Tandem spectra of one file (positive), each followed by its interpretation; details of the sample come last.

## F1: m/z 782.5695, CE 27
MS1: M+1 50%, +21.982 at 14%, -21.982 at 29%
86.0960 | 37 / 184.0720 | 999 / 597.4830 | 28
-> Ion C44H81NO8P+, likely [M+H]+ of C44H80NO8P; structure open. tR 550 s.
Assigned peaks: 184.0720 = C5H15NO4P+

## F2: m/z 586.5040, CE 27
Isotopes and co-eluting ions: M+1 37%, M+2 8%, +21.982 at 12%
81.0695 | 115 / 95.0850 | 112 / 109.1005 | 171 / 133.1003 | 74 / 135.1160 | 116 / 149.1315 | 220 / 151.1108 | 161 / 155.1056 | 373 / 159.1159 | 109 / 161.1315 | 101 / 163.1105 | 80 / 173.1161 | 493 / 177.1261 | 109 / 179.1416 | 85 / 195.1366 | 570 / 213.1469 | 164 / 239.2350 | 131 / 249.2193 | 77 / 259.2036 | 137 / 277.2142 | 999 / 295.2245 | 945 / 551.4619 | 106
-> Ion C34H68NO6+, likely [M+NH4]+ of C34H64O6; structure open. tR 551 s.
Assigned peaks: 81.0695 = C6H9+; 95.0850 = C7H11+; 109.1005 = C8H13+; 133.1003 = C10H13+; 135.1160 = C10H15+; 149.1315 = C11H17+; 151.1108 = C10H15O+; 155.1056 = C9H15O2+; 159.1159 = C12H15+; 161.1315 = C12H17+; 163.1105 = C11H15O+; 173.1161 = C9H17O3+; 177.1261 = C12H17O+; 179.1416 = C12H19O+; 195.1366 = C12H19O2+; 213.1469 = C12H21O3+; 239.2350 = C16H31O+; 249.2193 = C17H29O+; 259.2036 = C18H27O+; 277.2142 = C18H29O2+; 295.2245 = C18H31O3+; 551.4619 = C34H63O5+ loss of H2O + NH3

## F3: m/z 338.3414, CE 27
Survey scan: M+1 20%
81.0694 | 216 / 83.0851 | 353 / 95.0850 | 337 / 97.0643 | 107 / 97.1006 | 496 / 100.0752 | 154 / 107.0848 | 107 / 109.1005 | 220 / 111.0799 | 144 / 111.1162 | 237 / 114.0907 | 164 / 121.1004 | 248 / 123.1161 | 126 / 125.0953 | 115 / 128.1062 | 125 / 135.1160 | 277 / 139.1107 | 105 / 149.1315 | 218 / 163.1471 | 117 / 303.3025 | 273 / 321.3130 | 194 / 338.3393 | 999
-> Composition C22H44NO+; not identified further. Class: Fatty Acyls. May be an in-source fragment. tR 551 s.
Assigned peaks: 81.0694 = C6H9+; 83.0851 = C6H11+; 95.0850 = C7H11+; 97.0643 = C6H9O+; 97.1006 = C7H13+; 100.0752 = C5H10NO+; 107.0848 = C8H11+; 109.1005 = C8H13+; 111.0799 = C7H11O+; 111.1162 = C8H15+; 114.0907 = C6H12NO+; 121.1004 = C9H13+; 123.1161 = C9H15+; 125.0953 = C8H13O+; 128.1062 = C7H14NO+; 135.1160 = C10H15+; 139.1107 = C9H15O+; 149.1315 = C11H17+; 163.1471 = C12H19+; 303.3025 = C22H39+ loss of H2O + NH3; 321.3130 = C22H41O+ loss of NH3; 338.3393 = C22H44NO+ (precursor)

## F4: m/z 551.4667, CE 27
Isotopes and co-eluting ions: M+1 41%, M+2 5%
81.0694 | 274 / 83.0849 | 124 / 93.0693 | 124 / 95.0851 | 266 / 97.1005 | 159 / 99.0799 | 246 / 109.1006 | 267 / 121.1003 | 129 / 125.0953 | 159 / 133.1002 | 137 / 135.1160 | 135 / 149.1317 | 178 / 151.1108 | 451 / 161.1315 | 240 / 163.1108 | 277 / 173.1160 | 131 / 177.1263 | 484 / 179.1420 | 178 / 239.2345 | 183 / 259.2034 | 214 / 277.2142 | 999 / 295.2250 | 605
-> Tentative composition C34H63O5+. tR 553 s.
Assigned peaks: 81.0694 = C6H9+; 83.0849 = C6H11+; 93.0693 = C7H9+; 95.0851 = C7H11+; 97.1005 = C7H13+; 99.0799 = C6H11O+; 109.1006 = C8H13+; 121.1003 = C9H13+; 125.0953 = C8H13O+; 133.1002 = C10H13+; 135.1160 = C10H15+; 149.1317 = C11H17+; 151.1108 = C10H15O+; 161.1315 = C12H17+; 163.1108 = C11H15O+; 173.1160 = C9H17O3+; 177.1263 = C12H17O+; 179.1420 = C12H19O+; 239.2345 = C16H31O+; 259.2034 = C18H27O+; 277.2142 = C18H29O2+; 295.2250 = C18H31O3+

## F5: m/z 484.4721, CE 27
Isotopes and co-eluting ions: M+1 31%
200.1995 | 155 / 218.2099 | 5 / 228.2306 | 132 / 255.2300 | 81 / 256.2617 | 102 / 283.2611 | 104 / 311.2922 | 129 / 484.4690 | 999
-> C30H62NO3+ fits the precursor and fragments; [M+H]+ of C30H61NO3. Structure not assigned. tR 554 s.
Assigned peaks: 200.1995 = C12H26NO+; 228.2306 = C14H30NO+; 255.2300 = C16H31O2+; 256.2617 = C16H34NO+; 283.2611 = C18H35O2+; 311.2922 = C20H39O2+; 484.4690 = C30H62NO3+ (precursor)

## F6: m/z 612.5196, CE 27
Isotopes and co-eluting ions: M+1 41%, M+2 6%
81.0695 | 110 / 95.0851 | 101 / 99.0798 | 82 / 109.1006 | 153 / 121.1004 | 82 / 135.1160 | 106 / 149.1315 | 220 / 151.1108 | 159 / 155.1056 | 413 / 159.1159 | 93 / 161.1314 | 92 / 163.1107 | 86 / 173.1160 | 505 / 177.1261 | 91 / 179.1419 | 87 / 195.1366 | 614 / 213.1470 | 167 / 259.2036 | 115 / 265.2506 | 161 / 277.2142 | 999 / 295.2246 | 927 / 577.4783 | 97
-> Ion C36H70NO6+, likely [M+NH4]+ of C36H66O6; structure open. Class: Fatty Acyls. tR 555 s.
Assigned peaks: 81.0695 = C6H9+; 95.0851 = C7H11+; 99.0798 = C6H11O+; 109.1006 = C8H13+; 121.1004 = C9H13+; 135.1160 = C10H15+; 149.1315 = C11H17+; 151.1108 = C10H15O+; 155.1056 = C9H15O2+; 159.1159 = C12H15+; 161.1314 = C12H17+; 163.1107 = C11H15O+; 173.1160 = C9H17O3+; 177.1261 = C12H17O+; 179.1419 = C12H19O+; 195.1366 = C12H19O2+; 213.1470 = C12H21O3+; 259.2036 = C18H27O+; 265.2506 = C18H33O+; 277.2142 = C18H29O2+; 295.2246 = C18H31O3+; 577.4783 = C36H65O5+ loss of H2O + NH3

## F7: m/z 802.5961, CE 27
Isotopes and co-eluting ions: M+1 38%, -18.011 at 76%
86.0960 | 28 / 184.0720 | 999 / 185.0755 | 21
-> Lipid PC 36:2;O (C44H84NO9P, [M+H]+); chains and positions are not fixed. tR 556 s.
Assigned peaks: 184.0720 = C5H15NO4P+

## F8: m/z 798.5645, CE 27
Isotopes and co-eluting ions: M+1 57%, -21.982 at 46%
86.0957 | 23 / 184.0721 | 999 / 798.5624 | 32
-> Lipid PC 36:4;O (C44H80NO9P, [M+H]+); chains and positions are not fixed. tR 556 s.
Assigned peaks: 184.0721 = C5H15NO4P+; 798.5624 = C44H81NO9P+ (precursor)

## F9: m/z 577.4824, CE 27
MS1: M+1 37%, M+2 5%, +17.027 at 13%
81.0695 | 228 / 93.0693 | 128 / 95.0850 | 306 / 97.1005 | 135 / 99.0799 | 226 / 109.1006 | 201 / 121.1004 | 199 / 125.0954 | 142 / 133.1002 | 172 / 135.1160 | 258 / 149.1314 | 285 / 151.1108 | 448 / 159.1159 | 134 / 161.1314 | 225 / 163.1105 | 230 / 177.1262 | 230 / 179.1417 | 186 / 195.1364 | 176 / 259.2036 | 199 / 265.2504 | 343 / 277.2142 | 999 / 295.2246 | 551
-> Tentative composition C36H65O5+. tR 556 s.
Assigned peaks: 81.0695 = C6H9+; 93.0693 = C7H9+; 95.0850 = C7H11+; 97.1005 = C7H13+; 99.0799 = C6H11O+; 109.1006 = C8H13+; 121.1004 = C9H13+; 125.0954 = C8H13O+; 133.1002 = C10H13+; 135.1160 = C10H15+; 149.1314 = C11H17+; 151.1108 = C10H15O+; 159.1159 = C12H15+; 161.1314 = C12H17+; 163.1105 = C11H15O+; 177.1262 = C12H17O+; 179.1417 = C12H19O+; 195.1364 = C12H19O2+; 259.2036 = C18H27O+; 265.2504 = C18H33O+; 277.2142 = C18H29O2+; 295.2246 = C18H31O3+

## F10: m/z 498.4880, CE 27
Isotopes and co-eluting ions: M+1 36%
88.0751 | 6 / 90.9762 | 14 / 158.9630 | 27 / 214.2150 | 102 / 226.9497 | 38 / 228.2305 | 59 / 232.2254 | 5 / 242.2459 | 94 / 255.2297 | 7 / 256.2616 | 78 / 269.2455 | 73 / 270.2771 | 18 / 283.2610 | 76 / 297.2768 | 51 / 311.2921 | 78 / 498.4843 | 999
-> Tentative composition C31H64NO3+. tR 558 s.
Assigned peaks: 88.0751 = C4H10NO+; 214.2150 = C13H28NO+; 228.2305 = C14H30NO+; 232.2254 = C13H30NO2+; 242.2459 = C15H32NO+; 255.2297 = C16H31O2+; 256.2616 = C16H34NO+; 269.2455 = C17H33O2+; 270.2771 = C17H36NO+; 283.2610 = C18H35O2+; 297.2768 = C19H37O2+; 311.2921 = C20H39O2+; 498.4843 = C31H64NO3+ (precursor)

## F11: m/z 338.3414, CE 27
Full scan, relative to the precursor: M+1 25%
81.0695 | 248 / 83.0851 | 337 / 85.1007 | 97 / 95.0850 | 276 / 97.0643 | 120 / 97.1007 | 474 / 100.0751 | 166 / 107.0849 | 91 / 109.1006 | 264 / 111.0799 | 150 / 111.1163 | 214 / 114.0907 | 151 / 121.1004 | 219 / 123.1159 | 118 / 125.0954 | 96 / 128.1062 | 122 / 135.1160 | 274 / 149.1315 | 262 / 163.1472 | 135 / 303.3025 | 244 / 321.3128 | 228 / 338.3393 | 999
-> Composition C22H44NO+; not identified further. May be an in-source fragment. tR 559 s.
Assigned peaks: 81.0695 = C6H9+; 83.0851 = C6H11+; 85.1007 = C6H13+; 95.0850 = C7H11+; 97.0643 = C6H9O+; 97.1007 = C7H13+; 100.0751 = C5H10NO+; 107.0849 = C8H11+; 109.1006 = C8H13+; 111.0799 = C7H11O+; 111.1163 = C8H15+; 114.0907 = C6H12NO+; 121.1004 = C9H13+; 123.1159 = C9H15+; 125.0954 = C8H13O+; 128.1062 = C7H14NO+; 135.1160 = C10H15+; 149.1315 = C11H17+; 163.1472 = C12H19+; 303.3025 = C22H39+ loss of H2O + NH3; 321.3128 = C22H41O+ loss of NH3; 338.3393 = C22H44NO+ (precursor)

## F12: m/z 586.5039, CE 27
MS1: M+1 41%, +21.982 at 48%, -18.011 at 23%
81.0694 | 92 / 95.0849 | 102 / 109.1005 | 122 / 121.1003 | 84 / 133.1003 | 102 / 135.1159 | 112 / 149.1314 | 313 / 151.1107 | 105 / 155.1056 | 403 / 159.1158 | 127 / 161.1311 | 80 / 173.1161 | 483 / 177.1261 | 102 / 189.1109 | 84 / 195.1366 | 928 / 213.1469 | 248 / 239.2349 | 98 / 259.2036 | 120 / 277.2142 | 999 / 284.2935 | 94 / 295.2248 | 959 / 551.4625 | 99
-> Ion C34H68NO6+, likely [M+NH4]+ of C34H64O6; structure open. Class: Fatty Acyls. tR 559 s.
Assigned peaks: 81.0694 = C6H9+; 95.0849 = C7H11+; 109.1005 = C8H13+; 121.1003 = C9H13+; 133.1003 = C10H13+; 135.1159 = C10H15+; 149.1314 = C11H17+; 151.1107 = C10H15O+; 155.1056 = C9H15O2+; 159.1158 = C12H15+; 161.1311 = C12H17+; 173.1161 = C9H17O3+; 177.1261 = C12H17O+; 189.1109 = C9H17O4+; 195.1366 = C12H19O2+; 213.1469 = C12H21O3+; 239.2349 = C16H31O+; 259.2036 = C18H27O+; 277.2142 = C18H29O2+; 284.2935 = C18H38NO+; 295.2248 = C18H31O3+; 551.4625 = C34H63O5+ loss of H2O + NH3

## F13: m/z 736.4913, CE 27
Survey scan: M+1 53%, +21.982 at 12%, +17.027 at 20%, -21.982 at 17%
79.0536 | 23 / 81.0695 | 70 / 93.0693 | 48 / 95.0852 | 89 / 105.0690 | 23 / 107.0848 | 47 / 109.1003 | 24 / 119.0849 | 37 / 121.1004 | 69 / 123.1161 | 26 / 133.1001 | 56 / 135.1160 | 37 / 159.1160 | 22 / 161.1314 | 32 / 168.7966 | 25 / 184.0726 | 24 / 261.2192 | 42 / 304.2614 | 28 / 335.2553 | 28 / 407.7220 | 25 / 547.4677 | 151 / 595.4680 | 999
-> Lipid: PE 36:6 (C41H70NO8P, [M+H]+). tR 559 s.
Assigned peaks: 81.0695 = C6H9+; 93.0693 = C7H9+; 95.0852 = C7H11+; 107.0848 = C8H11+; 121.1004 = C9H13+; 133.1001 = C10H13+; 261.2192 = C18H29O+; 547.4677 = C35H63O4+; 595.4680 = C39H63O4+

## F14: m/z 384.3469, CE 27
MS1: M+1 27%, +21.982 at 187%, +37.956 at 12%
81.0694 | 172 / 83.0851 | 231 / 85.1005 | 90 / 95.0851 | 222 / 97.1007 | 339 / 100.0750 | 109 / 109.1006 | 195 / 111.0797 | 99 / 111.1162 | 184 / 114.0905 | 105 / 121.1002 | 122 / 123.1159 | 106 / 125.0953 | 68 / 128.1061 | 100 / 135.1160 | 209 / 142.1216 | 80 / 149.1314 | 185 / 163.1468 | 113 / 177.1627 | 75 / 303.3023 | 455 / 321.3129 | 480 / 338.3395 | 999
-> Ion C23H46NO3+, likely [M+H]+ of C23H45NO3; structure open. tR 559 s.
Assigned peaks: 81.0694 = C6H9+; 83.0851 = C6H11+; 85.1005 = C6H13+; 95.0851 = C7H11+; 97.1007 = C7H13+; 100.0750 = C5H10NO+; 109.1006 = C8H13+; 111.0797 = C7H11O+; 111.1162 = C8H15+; 114.0905 = C6H12NO+; 121.1002 = C9H13+; 123.1159 = C9H15+; 125.0953 = C8H13O+; 128.1061 = C7H14NO+; 135.1160 = C10H15+; 142.1216 = C8H16NO+; 149.1314 = C11H17+; 163.1468 = C12H19+; 177.1627 = C13H21+; 303.3023 = C22H39+ loss of CH7NO3; 321.3129 = C22H41O+ loss of CH5NO2; 338.3395 = C22H44NO+ loss of CH2O2
Candidates for C23H45NO3 [M+H]+, with the chance of each: 23-amino-23-oxotricosanoic acid, NC(=O)CCCCCCCCCCCCCCCCCCCCCC(=O)O, p=13%; none of these, p=87%

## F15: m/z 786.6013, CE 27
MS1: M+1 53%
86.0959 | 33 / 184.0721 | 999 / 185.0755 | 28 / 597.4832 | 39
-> PC 36:2, C44H84NO8P, [M+H]+; phosphatidylcholine by its class-specific fragments. tR 560 s.
Assigned peaks: 184.0721 = C5H15NO4P+

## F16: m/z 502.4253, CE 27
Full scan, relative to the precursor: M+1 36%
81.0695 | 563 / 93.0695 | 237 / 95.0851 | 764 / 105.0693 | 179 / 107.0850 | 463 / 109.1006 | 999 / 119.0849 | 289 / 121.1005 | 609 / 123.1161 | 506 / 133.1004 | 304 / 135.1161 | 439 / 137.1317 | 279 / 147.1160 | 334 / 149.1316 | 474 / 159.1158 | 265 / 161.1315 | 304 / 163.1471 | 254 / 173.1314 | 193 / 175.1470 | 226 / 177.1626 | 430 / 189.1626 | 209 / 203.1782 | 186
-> Composition C32H56NO3+; not identified further. tR 560 s.
Assigned peaks: 81.0695 = C6H9+; 93.0695 = C7H9+; 95.0851 = C7H11+; 105.0693 = C8H9+; 107.0850 = C8H11+; 109.1006 = C8H13+; 119.0849 = C9H11+; 121.1005 = C9H13+; 123.1161 = C9H15+; 133.1004 = C10H13+; 135.1161 = C10H15+; 137.1317 = C10H17+; 147.1160 = C11H15+; 149.1316 = C11H17+; 159.1158 = C12H15+; 161.1315 = C12H17+; 163.1471 = C12H19+; 173.1314 = C13H17+; 175.1470 = C13H19+; 177.1626 = C13H21+; 189.1626 = C14H21+; 203.1782 = C15H23+

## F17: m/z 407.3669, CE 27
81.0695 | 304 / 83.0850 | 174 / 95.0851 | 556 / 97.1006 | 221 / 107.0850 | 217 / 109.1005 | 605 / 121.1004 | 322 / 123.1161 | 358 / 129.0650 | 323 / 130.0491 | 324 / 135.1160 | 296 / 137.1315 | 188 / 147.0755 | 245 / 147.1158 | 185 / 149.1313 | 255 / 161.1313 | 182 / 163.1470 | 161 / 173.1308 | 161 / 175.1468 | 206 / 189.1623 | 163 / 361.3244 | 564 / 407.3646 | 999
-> Composition C30H47+; not identified further. tR 561 s.
Assigned peaks: 81.0695 = C6H9+; 83.0850 = C6H11+; 95.0851 = C7H11+; 97.1006 = C7H13+; 107.0850 = C8H11+; 109.1005 = C8H13+; 121.1004 = C9H13+; 123.1161 = C9H15+; 135.1160 = C10H15+; 137.1315 = C10H17+; 147.1158 = C11H15+; 149.1313 = C11H17+; 161.1313 = C12H17+; 163.1470 = C12H19+; 173.1308 = C13H17+; 175.1468 = C13H19+; 189.1623 = C14H21+; 407.3646 = C30H47+ (precursor)

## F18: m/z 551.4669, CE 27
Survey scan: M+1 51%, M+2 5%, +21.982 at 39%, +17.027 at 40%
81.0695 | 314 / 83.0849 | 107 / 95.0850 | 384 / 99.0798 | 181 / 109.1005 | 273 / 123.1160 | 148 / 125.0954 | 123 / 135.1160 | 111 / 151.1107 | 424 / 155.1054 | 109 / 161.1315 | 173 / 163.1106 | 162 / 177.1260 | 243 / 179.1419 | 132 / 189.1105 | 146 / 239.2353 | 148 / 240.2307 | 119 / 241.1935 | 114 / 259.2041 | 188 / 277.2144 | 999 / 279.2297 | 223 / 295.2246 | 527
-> Tentative composition C34H63O5+. tR 561 s.
Assigned peaks: 81.0695 = C6H9+; 83.0849 = C6H11+; 95.0850 = C7H11+; 99.0798 = C6H11O+; 109.1005 = C8H13+; 123.1160 = C9H15+; 125.0954 = C8H13O+; 135.1160 = C10H15+; 151.1107 = C10H15O+; 155.1054 = C9H15O2+; 161.1315 = C12H17+; 163.1106 = C11H15O+; 177.1260 = C12H17O+; 179.1419 = C12H19O+; 189.1105 = C9H17O4+; 239.2353 = C16H31O+; 241.1935 = C18H25+; 259.2041 = C18H27O+; 277.2144 = C18H29O2+; 279.2297 = C18H31O2+; 295.2246 = C18H31O3+

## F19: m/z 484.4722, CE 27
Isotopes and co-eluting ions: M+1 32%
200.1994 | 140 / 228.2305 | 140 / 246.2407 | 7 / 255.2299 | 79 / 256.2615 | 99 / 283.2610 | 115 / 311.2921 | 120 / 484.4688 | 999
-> Formula only (level 4): C30H61NO3, [M+H]+. tR 562 s.
Assigned peaks: 200.1994 = C12H26NO+; 228.2305 = C14H30NO+; 246.2407 = C14H32NO2+; 255.2299 = C16H31O2+; 256.2615 = C16H34NO+; 283.2610 = C18H35O2+; 311.2921 = C20H39O2+; 484.4688 = C30H62NO3+ (precursor)

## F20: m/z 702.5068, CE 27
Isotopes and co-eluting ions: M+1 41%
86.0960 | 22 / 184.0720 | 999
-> phosphatidylcholine; PC 30:2; C38H72NO8P; [M+H]+. tR 562 s.
Assigned peaks: 184.0720 = C5H15NO4P+

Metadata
Source: Helicoverpa armigera
Mass spectrometer: Thermo Fusion Tribrid Orbitrap
Sample metadata: material: whole larvae; method: positive mode; medium: artificial diet; time: late response (48 h); treatment: artificial diet (control); sample source: Late
Study: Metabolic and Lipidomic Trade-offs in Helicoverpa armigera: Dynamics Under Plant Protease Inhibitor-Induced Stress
